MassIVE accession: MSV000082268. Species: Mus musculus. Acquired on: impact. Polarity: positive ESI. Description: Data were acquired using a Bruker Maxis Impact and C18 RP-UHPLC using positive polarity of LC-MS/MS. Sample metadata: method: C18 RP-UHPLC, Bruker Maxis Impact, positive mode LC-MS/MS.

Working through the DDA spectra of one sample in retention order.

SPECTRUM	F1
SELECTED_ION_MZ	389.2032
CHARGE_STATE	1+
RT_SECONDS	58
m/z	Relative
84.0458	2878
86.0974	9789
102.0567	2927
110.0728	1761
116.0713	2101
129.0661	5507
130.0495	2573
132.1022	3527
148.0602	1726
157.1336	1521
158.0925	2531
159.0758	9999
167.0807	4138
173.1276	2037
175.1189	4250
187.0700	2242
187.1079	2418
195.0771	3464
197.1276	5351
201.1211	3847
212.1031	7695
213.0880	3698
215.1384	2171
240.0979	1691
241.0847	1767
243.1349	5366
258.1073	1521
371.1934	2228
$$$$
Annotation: Likely formula C16H28N4O7 ([M+H]+, ion C16H29N4O7+).
Assigned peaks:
86.0974 C5H12N+
116.0713 C5H10NO2+
129.0661 C5H9N2O2+
130.0495 C5H8NO3+
132.1022 C6H14NO2+
148.0602 C5H10NO4+
157.1336 C8H17N2O+
158.0925 C6H12N3O2+
159.0758 C6H11N2O3+
167.0807 C8H11N2O2+
175.1189 C6H15N4O2+
187.1079 C8H15N2O3+
195.0771 C9H11N2O3+
197.1276 C10H17N2O2+
212.1031 C9H14N3O3+
213.0880 C9H13N2O4+
215.1384 C10H19N2O3+
240.0979 C10H14N3O4+
241.0847 C13H11N3O2+•
243.1349 C11H19N2O4+
371.1934 C16H27N4O6+

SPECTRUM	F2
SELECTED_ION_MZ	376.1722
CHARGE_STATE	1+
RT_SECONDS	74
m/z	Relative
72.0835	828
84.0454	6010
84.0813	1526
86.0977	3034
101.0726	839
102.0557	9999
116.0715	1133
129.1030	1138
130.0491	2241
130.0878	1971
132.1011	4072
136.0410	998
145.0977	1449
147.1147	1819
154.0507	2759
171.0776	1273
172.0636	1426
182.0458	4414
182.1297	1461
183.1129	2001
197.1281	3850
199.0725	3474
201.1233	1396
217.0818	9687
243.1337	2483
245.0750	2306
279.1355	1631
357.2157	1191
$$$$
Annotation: Likely formula C15H25N3O8 ([M+H]+, ion C15H26N3O8+). Likely class: Polypeptides.
Assigned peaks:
84.0454 C4H6NO+
84.0813 C5H10N+
102.0557 C4H8NO2+
116.0715 C5H10NO2+
130.0491 C5H8NO3+
132.1011 C6H14NO2+
145.0977 C6H13N2O2+
154.0507 C7H8NO3+
172.0636 C10H8N2O+•
182.0458 C8H8NO4+
182.1297 C9H16N3O+
183.1129 C9H15N2O2+
197.1281 C10H17N2O2+
199.0725 C8H11N2O4+
201.1233 C9H17N2O3+
217.0818 C8H13N2O5+
243.1337 C11H19N2O4+
279.1355 C14H19N2O4+

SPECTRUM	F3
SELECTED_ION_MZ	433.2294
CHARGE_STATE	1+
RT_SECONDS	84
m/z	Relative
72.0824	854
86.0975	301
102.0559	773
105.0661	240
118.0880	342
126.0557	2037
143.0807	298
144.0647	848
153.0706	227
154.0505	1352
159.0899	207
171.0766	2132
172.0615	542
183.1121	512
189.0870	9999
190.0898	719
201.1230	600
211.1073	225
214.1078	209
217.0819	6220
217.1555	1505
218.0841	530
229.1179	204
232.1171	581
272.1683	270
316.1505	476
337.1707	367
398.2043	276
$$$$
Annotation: Likely formula C18H32N4O8 ([M+H]+, ion C18H33N4O8+).
Assigned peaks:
102.0559 C4H8NO2+
126.0557 C6H8NO2+
154.0505 C7H8NO3+
171.0766 C7H11N2O3+
172.0615 C7H10NO4+
183.1121 C9H15N2O2+
189.0870 C7H13N2O4+
201.1230 C9H17N2O3+
217.0819 C8H13N2O5+
217.1555 C10H21N2O3+
316.1505 C13H22N3O6+
Structure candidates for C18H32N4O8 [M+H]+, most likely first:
CC(C)C(NC(=O)C(NC(=O)C(CCC(=O)O)NC(=O)C(N)CO)C(C)C)C(=O)O (in silico), p=18%
other, p=82%
